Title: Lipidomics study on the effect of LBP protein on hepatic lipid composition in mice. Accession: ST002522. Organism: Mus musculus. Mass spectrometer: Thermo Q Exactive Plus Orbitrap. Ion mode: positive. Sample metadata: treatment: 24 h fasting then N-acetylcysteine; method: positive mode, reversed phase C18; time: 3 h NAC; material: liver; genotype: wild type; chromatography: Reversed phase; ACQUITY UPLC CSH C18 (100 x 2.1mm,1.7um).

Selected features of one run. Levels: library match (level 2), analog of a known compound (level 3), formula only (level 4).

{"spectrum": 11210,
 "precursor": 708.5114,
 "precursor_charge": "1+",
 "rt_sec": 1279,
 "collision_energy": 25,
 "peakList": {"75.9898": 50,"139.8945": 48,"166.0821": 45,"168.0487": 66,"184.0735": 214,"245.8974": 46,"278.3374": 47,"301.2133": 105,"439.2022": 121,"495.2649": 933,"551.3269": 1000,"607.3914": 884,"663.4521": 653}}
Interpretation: Unknown.

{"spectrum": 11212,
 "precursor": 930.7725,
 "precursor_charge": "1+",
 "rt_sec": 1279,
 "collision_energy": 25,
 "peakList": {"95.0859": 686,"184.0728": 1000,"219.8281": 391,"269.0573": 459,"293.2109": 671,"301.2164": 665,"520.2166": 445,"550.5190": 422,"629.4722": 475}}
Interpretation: Not annotated.

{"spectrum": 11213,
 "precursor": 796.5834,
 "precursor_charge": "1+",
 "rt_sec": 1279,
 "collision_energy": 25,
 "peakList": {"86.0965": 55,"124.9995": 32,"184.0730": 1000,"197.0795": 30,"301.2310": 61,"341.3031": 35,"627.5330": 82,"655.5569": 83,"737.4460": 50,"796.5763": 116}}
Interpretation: Ion formula C45H83NO8P+; adduct and structure open.
Peaks: m/z 627.5330 C41H71O4+; m/z 184.0730 C5H15NO4P+; m/z 86.0965 C5H12N+

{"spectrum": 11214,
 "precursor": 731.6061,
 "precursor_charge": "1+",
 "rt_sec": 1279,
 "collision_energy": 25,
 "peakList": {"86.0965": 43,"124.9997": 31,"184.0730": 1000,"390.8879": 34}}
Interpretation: Level 3: SM 36:1;O2 | C41H83N2O6P | [M+H]+.
Peaks: m/z 184.0730 C5H15NO4P+; m/z 86.0965 C5H12N+

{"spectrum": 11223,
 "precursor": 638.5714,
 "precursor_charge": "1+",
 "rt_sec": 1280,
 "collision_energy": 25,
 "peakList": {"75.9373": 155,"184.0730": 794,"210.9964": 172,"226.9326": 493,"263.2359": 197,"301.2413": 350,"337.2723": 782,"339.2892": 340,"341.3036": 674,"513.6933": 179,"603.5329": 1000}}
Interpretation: Formula only (level 4): ion C39H76NO5+; adduct uncertain.
Peaks: m/z 339.2892 C21H39O3+; m/z 301.2413 C20H31NO+•; m/z 184.0730 C9H12O4+•

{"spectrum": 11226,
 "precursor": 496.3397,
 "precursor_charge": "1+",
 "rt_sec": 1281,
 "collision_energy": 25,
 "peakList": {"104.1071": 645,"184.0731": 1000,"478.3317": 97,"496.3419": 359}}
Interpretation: Ion formula C24H51NO7P+; adduct and structure open.
Peaks: m/z 496.3419 precursor; m/z 478.3317 C24H49NO6P+ loss of H2O; m/z 184.0731 C5H15NO4P+; m/z 104.1071 C5H14NO+

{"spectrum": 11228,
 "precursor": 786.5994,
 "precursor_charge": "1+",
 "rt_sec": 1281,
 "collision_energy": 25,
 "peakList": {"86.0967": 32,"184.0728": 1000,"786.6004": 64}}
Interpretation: Ion formula C44H85NO8P+; adduct and structure open.
Peaks: m/z 786.6004 precursor; m/z 184.0728 C5H15NO4P+

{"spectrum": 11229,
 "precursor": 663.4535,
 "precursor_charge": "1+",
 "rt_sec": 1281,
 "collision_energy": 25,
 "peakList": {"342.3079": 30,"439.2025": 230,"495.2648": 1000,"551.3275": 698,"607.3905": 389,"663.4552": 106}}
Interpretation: Putatively Tris(2,4-di-tert-butylphenyl)phosphate (C42H63O4P, [M+H]+): CC(C)(C)c1ccc(OP(=O)(Oc2ccc(C(C)(C)C)cc2C(C)(C)C)Oc2ccc(C(C)(C)C)cc2C(C)(C)C)c(C(C)(C)C)c1.
Peaks: m/z 663.4552 precursor; m/z 607.3905 C38H56O4P+ loss of C4H8; m/z 551.3275 C34H48O4P+; m/z 495.2648 C30H40O4P+; m/z 439.2025 C26H32O4P+

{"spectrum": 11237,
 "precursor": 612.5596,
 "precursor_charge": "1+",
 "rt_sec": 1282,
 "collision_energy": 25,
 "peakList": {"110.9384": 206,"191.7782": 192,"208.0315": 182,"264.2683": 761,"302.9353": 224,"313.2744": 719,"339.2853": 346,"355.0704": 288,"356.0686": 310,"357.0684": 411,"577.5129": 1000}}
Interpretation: No annotation.

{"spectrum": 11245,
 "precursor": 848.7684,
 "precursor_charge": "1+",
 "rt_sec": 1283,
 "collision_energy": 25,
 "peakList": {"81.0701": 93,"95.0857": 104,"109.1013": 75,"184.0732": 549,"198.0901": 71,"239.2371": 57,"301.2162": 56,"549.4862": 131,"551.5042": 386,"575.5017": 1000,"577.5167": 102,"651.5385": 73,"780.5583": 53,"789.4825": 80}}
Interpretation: Lipid: TG 50:2 (C53H98O6, [M+NH4]+).
Peaks: m/z 551.5042 C35H67O4+; m/z 549.4862 C35H65O4+; m/z 301.2162 C20H29O2+; m/z 239.2371 C16H31O+; m/z 109.1013 C8H13+; m/z 95.0857 C7H11+; m/z 81.0701 C6H9+

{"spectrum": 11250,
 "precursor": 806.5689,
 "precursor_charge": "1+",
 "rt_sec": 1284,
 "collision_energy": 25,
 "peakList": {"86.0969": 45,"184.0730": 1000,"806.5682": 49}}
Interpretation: [M+H]+ of PC 38:6, C46H80NO8P.
Peaks: m/z 806.5682 precursor; m/z 184.0730 C5H15NO4P+; m/z 86.0969 C5H12N+

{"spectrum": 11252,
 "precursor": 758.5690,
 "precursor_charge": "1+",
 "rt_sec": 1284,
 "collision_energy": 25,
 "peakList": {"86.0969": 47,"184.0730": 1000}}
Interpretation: [M+H]+ of PC 34:2, C42H80NO8P.
Peaks: m/z 184.0730 C5H15NO4P+; m/z 86.0969 C5H12N+

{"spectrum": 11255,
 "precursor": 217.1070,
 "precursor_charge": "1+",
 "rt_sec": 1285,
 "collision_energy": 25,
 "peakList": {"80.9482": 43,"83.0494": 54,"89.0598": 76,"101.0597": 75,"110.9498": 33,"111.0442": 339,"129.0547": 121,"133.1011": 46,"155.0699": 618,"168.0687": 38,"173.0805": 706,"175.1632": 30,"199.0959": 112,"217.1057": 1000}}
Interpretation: Unknown.

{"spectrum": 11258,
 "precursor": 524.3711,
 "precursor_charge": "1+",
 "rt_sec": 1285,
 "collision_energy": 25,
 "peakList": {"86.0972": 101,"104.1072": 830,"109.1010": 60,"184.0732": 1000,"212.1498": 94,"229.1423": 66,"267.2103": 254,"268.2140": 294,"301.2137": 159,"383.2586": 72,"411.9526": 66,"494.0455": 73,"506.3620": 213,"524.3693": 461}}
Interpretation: Level 3: LPC 18:0 | C26H54NO7P | [M+H]+.
Peaks: m/z 524.3693 precursor; m/z 506.3620 C26H53NO6P+ loss of H2O; m/z 267.2103 C20H27+; m/z 184.0732 C5H15NO4P+; m/z 109.1010 C8H13+; m/z 104.1072 C5H14NO+; m/z 86.0972 C5H12N+

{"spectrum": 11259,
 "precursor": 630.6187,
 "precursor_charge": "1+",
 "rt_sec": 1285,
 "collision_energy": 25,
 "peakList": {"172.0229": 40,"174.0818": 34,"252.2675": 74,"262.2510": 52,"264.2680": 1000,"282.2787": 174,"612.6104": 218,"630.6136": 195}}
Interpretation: Ion formula C42H80NO2+; adduct and structure open.
Peaks: m/z 630.6136 precursor; m/z 612.6104 C42H78NO+ loss of H2O; m/z 282.2787 C18H36NO+; m/z 264.2680 C18H34N+

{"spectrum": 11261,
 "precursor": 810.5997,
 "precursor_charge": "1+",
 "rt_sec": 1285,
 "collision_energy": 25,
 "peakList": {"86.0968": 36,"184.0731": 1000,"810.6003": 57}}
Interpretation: Ion C46H85NO8P+, likely [M+H]+ of C46H84NO8P; structure open. Class: Glycerophospholipids.
Peaks: m/z 810.6003 precursor; m/z 184.0731 C5H15NO4P+

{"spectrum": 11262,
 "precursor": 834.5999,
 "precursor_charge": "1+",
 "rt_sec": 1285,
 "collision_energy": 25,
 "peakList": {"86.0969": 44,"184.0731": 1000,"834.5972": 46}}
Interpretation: Ion C48H85NO8P+, likely [M+H]+ of C48H84NO8P; structure open. Class: Glycerophospholipids.
Peaks: m/z 834.5972 precursor; m/z 184.0731 C5H15NO4P+; m/z 86.0969 C5H12N+

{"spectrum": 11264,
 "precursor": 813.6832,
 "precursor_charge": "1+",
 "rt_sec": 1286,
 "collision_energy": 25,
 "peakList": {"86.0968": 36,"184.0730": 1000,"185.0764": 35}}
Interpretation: Lipid: SM 42:2;O2 (C47H93N2O6P, [M+H]+).
Peaks: m/z 184.0730 C5H15NO4P+

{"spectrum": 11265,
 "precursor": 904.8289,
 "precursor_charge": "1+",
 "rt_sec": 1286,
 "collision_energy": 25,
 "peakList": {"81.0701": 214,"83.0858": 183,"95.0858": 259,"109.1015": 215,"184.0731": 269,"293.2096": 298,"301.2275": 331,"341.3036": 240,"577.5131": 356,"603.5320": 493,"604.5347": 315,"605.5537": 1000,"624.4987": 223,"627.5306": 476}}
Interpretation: [M+NH4]+ of TG 54:2, C57H106O6 (rule-based lipid annotation). Sum composition; the individual chains are not resolved.
Peaks: m/z 605.5537 C39H73O4+; m/z 109.1015 C8H13+; m/z 95.0858 C7H11+; m/z 83.0858 C6H11+; m/z 81.0701 C6H9+

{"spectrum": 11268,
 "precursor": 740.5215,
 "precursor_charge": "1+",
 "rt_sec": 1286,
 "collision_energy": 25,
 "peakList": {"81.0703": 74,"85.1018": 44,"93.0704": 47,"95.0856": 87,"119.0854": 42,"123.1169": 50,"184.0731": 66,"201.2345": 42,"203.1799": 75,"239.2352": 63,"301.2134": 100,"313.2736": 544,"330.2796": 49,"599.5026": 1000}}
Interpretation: Ion formula C41H75NO8P+; adduct and structure open.
Peaks: m/z 599.5026 C39H67O4+; m/z 330.2796 C22H36NO+; m/z 313.2736 C19H37O3+; m/z 203.1799 C15H23+; m/z 184.0731 C5H15NO4P+; m/z 123.1169 C9H15+; m/z 119.0854 C9H11+; m/z 95.0856 C7H11+; m/z 93.0704 C7H9+; m/z 85.1018 C6H13+; m/z 81.0703 C6H9+
